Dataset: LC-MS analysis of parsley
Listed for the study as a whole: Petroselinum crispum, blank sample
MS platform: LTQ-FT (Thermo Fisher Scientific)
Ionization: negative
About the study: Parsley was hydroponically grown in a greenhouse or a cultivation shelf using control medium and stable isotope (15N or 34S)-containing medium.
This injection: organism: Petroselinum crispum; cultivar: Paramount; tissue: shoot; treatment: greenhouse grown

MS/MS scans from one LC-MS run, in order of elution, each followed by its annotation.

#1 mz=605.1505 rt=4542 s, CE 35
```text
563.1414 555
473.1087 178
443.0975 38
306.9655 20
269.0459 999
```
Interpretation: Ion formula C28H29O15-; adduct and structure open. (p = 1.00).
Fragment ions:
- 269.0459 C15H9O5-
- 473.1087 C23H21O11-
- 563.1414 C26H27O14-

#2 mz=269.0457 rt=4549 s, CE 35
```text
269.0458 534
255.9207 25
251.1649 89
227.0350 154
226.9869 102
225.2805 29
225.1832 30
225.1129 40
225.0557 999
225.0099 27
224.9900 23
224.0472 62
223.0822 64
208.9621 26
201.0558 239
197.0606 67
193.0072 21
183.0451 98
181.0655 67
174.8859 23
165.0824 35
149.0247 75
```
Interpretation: C15H9O5-; most likely C15H10O5 as [M-H]-. No structure assigned. (p = 0.97).
Fragment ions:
- 149.0247 C8H5O3-
- 181.0655 C13H9O-
- 183.0451 C12H7O2-
- 197.0606 C13H9O2-
- 225.0557 C14H9O3-
- 227.0350 C13H7O4-
- 269.0458 C15H9O5- precursor
Candidates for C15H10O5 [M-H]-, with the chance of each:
- 3-(2,4-dihydroxyphenyl)-7-hydroxychromen-2-one, O=c1oc2cc(O)ccc2cc1-c1ccc(O)cc1O (in silico) (5%)
- Pelargonidin, [O-]c1cc2c(O)cc(O)cc2[o+]c1-c1ccc(O)cc1 (5%)
- 6,8-dihydroxy-3-(4-hydroxyphenyl)isochromen-1-one, O=c1oc(-c2ccc(O)cc2)cc2cc(O)cc(O)c12 (4%)
- none of these (86%)

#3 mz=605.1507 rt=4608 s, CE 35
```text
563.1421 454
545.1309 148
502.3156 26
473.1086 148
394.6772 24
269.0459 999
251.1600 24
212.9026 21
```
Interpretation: Ion formula C28H29O15-; adduct and structure open. (p = 1.00).
Fragment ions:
- 269.0459 C15H9O5-
- 473.1086 C23H21O11-
- 545.1309 C26H25O13-
- 563.1421 C26H27O14-

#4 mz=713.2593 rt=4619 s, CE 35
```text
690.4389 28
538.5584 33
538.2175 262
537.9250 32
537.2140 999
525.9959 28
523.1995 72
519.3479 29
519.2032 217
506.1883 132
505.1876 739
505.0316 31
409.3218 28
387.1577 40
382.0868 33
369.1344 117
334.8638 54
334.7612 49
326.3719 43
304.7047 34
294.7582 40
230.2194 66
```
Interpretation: C40H41O12-; most likely C40H42O12 as [M-H]-. No structure assigned. (p = 0.91).
Fragment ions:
- 369.1344 C21H21O6-
- 505.1876 C29H29O8-
- 519.2032 C30H31O8-
- 523.1995 C29H31O9-
- 537.2140 C30H33O9-
Candidates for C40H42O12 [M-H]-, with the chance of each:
- COc1cc(C=CC(=O)OCC(Cc2ccc(O)c(OC)c2)C(COC(=O)C=Cc2ccc(O)c(OC)c2)Cc2ccc(O)c(OC)c2)ccc1O (47%)
- COc1ccc(C=CC(=O)OCC(Cc2ccc(O)c(OC)c2)C(COC(=O)C=Cc2ccc(O)c(OC)c2)Cc2ccc(O)c(OC)c2)cc1O (4%)
- none of these (49%)

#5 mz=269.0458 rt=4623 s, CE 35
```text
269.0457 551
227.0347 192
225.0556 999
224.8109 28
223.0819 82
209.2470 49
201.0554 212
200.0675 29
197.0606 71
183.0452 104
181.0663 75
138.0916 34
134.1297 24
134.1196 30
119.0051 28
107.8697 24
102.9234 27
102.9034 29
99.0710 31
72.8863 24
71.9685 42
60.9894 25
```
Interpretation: C15H9O5-; most likely C15H10O5 as [M-H]-. No structure assigned. (p = 0.96).
Fragment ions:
- 181.0663 C13H9O-
- 183.0452 C12H7O2-
- 197.0606 C13H9O2-
- 225.0556 C14H9O3-
- 227.0347 C13H7O4-
- 269.0457 C15H9O5- precursor
Candidates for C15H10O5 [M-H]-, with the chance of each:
- 3-(2,4-dihydroxyphenyl)-7-hydroxychromen-2-one, O=c1oc2cc(O)ccc2cc1-c1ccc(O)cc1O (in silico) (5%)
- Pelargonidin, [O-]c1cc2c(O)cc(O)cc2[o+]c1-c1ccc(O)cc1 (5%)
- 6,8-dihydroxy-3-(4-hydroxyphenyl)isochromen-1-one, O=c1oc(-c2ccc(O)cc2)cc2cc(O)cc(O)c12 (4%)
- none of these (86%)

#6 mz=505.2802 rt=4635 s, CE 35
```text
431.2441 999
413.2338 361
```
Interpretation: Ion formula C28H41O8-; adduct and structure open. (p = 0.98).
Fragment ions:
- 413.2338 C25H33O5-
- 431.2441 C25H35O6-

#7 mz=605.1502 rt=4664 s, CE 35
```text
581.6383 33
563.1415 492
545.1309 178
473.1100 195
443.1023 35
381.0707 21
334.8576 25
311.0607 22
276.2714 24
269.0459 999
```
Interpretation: Ion formula C28H29O15-; adduct and structure open. (p = 1.00).
Fragment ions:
- 269.0459 C15H9O5-
- 473.1100 C23H21O11-
- 545.1309 C26H25O13-
- 563.1415 C26H27O14-

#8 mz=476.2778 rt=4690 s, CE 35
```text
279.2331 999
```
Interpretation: C23H43NO7P-; most likely C23H44NO7P as [M-H]-. No structure assigned. Class: Glycerophospholipids. (p = 1.00).
Fragment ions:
- 279.2331 C18H31O2-

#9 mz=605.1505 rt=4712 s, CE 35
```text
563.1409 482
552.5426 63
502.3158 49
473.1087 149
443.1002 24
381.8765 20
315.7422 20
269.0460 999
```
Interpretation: C28H29O15-; most likely C28H30O15 as [M-H]-. No structure assigned. (p = 0.96).
Fragment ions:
- 269.0460 C15H9O5-
- 473.1087 C23H21O11-
- 563.1409 C26H27O14-
Candidates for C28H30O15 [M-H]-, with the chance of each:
- 6''-Acetylapiin, CC(=O)OCC1OC(Oc2cc(O)c3c(=O)cc(-c4ccc(O)cc4)oc3c2)C(OC2OCC(O)(CO)C2O)C(O)C1O (15%)
- none of these (85%)

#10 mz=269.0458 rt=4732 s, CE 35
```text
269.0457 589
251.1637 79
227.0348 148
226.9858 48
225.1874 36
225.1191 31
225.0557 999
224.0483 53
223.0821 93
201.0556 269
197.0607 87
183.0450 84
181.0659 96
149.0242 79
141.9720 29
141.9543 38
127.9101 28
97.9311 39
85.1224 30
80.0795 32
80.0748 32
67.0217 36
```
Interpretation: C15H9O5-; most likely C15H10O5 as [M-H]-. No structure assigned. (p = 0.96).
Fragment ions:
- 149.0242 C8H5O3-
- 181.0659 C13H9O-
- 183.0450 C12H7O2-
- 197.0607 C13H9O2-
- 225.0557 C14H9O3-
- 227.0348 C13H7O4-
- 269.0457 C15H9O5- precursor
Candidates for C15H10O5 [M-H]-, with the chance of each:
- 3-(2,4-dihydroxyphenyl)-7-hydroxychromen-2-one, O=c1oc2cc(O)ccc2cc1-c1ccc(O)cc1O (in silico) (5%)
- Pelargonidin, [O-]c1cc2c(O)cc(O)cc2[o+]c1-c1ccc(O)cc1 (5%)
- 6,8-dihydroxy-3-(4-hydroxyphenyl)isochromen-1-one, O=c1oc(-c2ccc(O)cc2)cc2cc(O)cc(O)c12 (4%)
- none of these (86%)

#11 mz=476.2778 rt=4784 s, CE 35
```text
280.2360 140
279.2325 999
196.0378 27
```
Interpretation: C23H43NO7P-; most likely C23H44NO7P as [M-H]-. No structure assigned. Class: Glycerophospholipids. (p = 0.99).
Fragment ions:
- 279.2325 C18H31O2-

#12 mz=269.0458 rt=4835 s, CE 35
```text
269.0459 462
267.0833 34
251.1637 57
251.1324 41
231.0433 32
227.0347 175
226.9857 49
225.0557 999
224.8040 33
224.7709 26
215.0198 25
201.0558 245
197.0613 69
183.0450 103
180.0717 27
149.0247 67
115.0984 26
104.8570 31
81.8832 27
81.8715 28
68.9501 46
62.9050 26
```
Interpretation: C15H9O5-; most likely C15H10O5 as [M-H]-. No structure assigned. (p = 0.95).
Fragment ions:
- 149.0247 C8H5O3-
- 183.0450 C12H7O2-
- 197.0613 C13H9O2-
- 225.0557 C14H9O3-
- 227.0347 C13H7O4-
- 269.0459 C15H9O5- precursor
Candidates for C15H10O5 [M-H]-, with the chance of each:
- 3-(2,4-dihydroxyphenyl)-7-hydroxychromen-2-one, O=c1oc2cc(O)ccc2cc1-c1ccc(O)cc1O (in silico) (5%)
- Pelargonidin, [O-]c1cc2c(O)cc(O)cc2[o+]c1-c1ccc(O)cc1 (5%)
- 6,8-dihydroxy-3-(4-hydroxyphenyl)isochromen-1-one, O=c1oc(-c2ccc(O)cc2)cc2cc(O)cc(O)c12 (4%)
- none of these (86%)

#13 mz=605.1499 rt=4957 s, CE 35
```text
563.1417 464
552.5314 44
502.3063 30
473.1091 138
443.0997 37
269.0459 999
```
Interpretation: C28H29O15-; most likely C28H30O15 as [M-H]-. No structure assigned. (p = 0.98).
Fragment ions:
- 269.0459 C15H9O5-
- 473.1091 C23H21O11-
- 563.1417 C26H27O14-
Candidates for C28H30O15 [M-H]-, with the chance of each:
- 6''-Acetylapiin, CC(=O)OCC1OC(Oc2cc(O)c3c(=O)cc(-c4ccc(O)cc4)oc3c2)C(OC2OCC(O)(CO)C2O)C(O)C1O (15%)
- none of these (85%)

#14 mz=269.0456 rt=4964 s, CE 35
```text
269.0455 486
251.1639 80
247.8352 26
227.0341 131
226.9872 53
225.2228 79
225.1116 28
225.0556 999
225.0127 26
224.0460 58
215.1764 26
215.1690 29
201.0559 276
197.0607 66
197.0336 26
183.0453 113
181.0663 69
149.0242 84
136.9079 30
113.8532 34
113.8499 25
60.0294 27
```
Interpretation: C15H9O5-; most likely C15H10O5 as [M-H]-. No structure assigned. (p = 0.96).
Fragment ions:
- 149.0242 C8H5O3-
- 181.0663 C13H9O-
- 183.0453 C12H7O2-
- 197.0607 C13H9O2-
- 225.0556 C14H9O3-
- 227.0341 C13H7O4-
- 269.0455 C15H9O5- precursor
Candidates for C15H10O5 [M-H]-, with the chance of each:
- 3-(2,4-dihydroxyphenyl)-7-hydroxychromen-2-one, O=c1oc2cc(O)ccc2cc1-c1ccc(O)cc1O (in silico) (5%)
- Pelargonidin, [O-]c1cc2c(O)cc(O)cc2[o+]c1-c1ccc(O)cc1 (5%)
- 6,8-dihydroxy-3-(4-hydroxyphenyl)isochromen-1-one, O=c1oc(-c2ccc(O)cc2)cc2cc(O)cc(O)c12 (4%)
- none of these (86%)

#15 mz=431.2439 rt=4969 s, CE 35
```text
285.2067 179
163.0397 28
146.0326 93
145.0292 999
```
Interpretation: C25H35O6-; most likely C25H36O6 as [M-H]-. No structure assigned. (p = 0.99).
Fragment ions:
- 145.0292 C9H5O2-
- 285.2067 C16H29O4-

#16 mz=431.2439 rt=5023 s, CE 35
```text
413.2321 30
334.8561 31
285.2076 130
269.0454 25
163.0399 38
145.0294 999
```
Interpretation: C25H35O6-; most likely C25H36O6 as [M-H]-. No structure assigned. (p = 0.98).
Fragment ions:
- 145.0294 C9H5O2-
- 285.2076 C16H29O4-

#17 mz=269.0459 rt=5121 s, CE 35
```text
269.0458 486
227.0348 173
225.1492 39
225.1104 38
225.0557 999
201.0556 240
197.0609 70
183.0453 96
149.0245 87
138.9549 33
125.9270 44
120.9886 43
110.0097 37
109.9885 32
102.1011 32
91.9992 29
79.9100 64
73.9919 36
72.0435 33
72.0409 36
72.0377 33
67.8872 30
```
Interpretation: C15H9O5-; most likely C15H10O5 as [M-H]-. No structure assigned. (p = 0.94).
Fragment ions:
- 149.0245 C8H5O3-
- 183.0453 C12H7O2-
- 197.0609 C13H9O2-
- 225.0557 C14H9O3-
- 227.0348 C13H7O4-
- 269.0458 C15H9O5- precursor
Candidates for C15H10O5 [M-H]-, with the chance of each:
- 3-(2,4-dihydroxyphenyl)-7-hydroxychromen-2-one, O=c1oc2cc(O)ccc2cc1-c1ccc(O)cc1O (in silico) (5%)
- Pelargonidin, [O-]c1cc2c(O)cc(O)cc2[o+]c1-c1ccc(O)cc1 (5%)
- 6,8-dihydroxy-3-(4-hydroxyphenyl)isochromen-1-one, O=c1oc(-c2ccc(O)cc2)cc2cc(O)cc(O)c12 (4%)
- none of these (86%)

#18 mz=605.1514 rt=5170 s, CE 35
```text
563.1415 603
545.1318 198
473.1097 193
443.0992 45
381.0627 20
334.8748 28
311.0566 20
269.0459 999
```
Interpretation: Ion formula C28H29O15-; adduct and structure open. (p = 1.00).
Fragment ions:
- 269.0459 C15H9O5-
- 443.0992 C22H19O10-
- 473.1097 C23H21O11-
- 545.1318 C26H25O13-
- 563.1415 C26H27O14-

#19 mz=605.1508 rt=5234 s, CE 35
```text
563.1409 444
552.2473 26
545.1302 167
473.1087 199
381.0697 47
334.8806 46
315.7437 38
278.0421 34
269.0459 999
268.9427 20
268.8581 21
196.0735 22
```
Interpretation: Ion formula C28H29O15-; adduct and structure open. (p = 1.00).
Fragment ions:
- 269.0459 C15H9O5-
- 473.1087 C23H21O11-
- 545.1302 C26H25O13-
- 563.1409 C26H27O14-

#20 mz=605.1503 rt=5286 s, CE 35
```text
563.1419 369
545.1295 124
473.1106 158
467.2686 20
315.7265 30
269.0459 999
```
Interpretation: Ion formula C28H29O15-; adduct and structure open. (p = 1.00).
Fragment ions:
- 269.0459 C15H9O5-
- 473.1106 C23H21O11-
- 545.1295 C26H25O13-
- 563.1419 C26H27O14-

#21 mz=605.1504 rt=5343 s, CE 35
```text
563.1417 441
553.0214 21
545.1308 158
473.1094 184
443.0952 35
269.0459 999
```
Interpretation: Ion formula C28H29O15-; adduct and structure open. (p = 1.00).
Fragment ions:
- 269.0459 C15H9O5-
- 473.1094 C23H21O11-
- 545.1308 C26H25O13-
- 563.1417 C26H27O14-

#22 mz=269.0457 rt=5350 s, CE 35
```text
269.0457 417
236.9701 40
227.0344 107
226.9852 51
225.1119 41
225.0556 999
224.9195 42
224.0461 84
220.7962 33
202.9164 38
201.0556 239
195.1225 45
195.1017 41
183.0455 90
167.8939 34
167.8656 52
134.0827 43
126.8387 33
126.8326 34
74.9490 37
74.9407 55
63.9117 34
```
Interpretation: C15H9O5-; most likely C15H10O5 as [M-H]-. No structure assigned. (p = 0.91).
Fragment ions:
- 183.0455 C12H7O2-
- 225.0556 C14H9O3-
- 227.0344 C13H7O4-
- 269.0457 C15H9O5- precursor
Candidates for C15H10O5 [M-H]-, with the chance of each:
- 2'-Hydroxydaidzein, O=c1c(-c2ccc(O)cc2O)coc2cc(O)ccc12 (10%)
- 3,5,7-trihydroxy-2-(4-hydroxyphenyl)inden-1-one, O=C1C(c2ccc(O)cc2)=C(O)c2cc(O)cc(O)c21 (7%)
- Emodin, Cc1cc(O)c2c(c1)C(=O)c1cc(O)cc(O)c1C2=O (7%)
- Apigenin, O=c1cc(-c2ccc(O)cc2)oc2cc(O)cc(O)c12 (7%)
- 4,5,7-trihydroxy-3-phenylchromen-2-one, O=c1oc2cc(O)cc(O)c2c(O)c1-c1ccccc1 (5%)
- none of these (64%)

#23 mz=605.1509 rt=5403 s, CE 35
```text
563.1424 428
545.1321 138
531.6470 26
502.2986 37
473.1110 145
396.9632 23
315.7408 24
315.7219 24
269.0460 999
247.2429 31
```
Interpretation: Ion formula C28H29O15-; adduct and structure open. (p = 1.00).
Fragment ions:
- 269.0460 C15H9O5-
- 473.1110 C23H21O11-
- 545.1321 C26H25O13-
- 563.1424 C26H27O14-

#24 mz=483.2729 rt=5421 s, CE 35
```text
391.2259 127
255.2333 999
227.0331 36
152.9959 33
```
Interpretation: LPG 16:0, C22H45O9P, [M-H]-; lysophosphatidylglycerol by its class-specific fragments. Branching and the place of the chain on the backbone are not determined.
Fragment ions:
- 255.2333 C16H31O2-
- 391.2259 C19H36O6P-

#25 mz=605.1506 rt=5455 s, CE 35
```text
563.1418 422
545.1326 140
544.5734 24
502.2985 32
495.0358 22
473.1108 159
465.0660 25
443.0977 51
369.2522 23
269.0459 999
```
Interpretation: Ion formula C28H29O15-; adduct and structure open. (p = 1.00).
Fragment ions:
- 269.0459 C15H9O5-
- 443.0977 C22H19O10-
- 473.1108 C23H21O11-
- 545.1326 C26H25O13-
- 563.1418 C26H27O14-
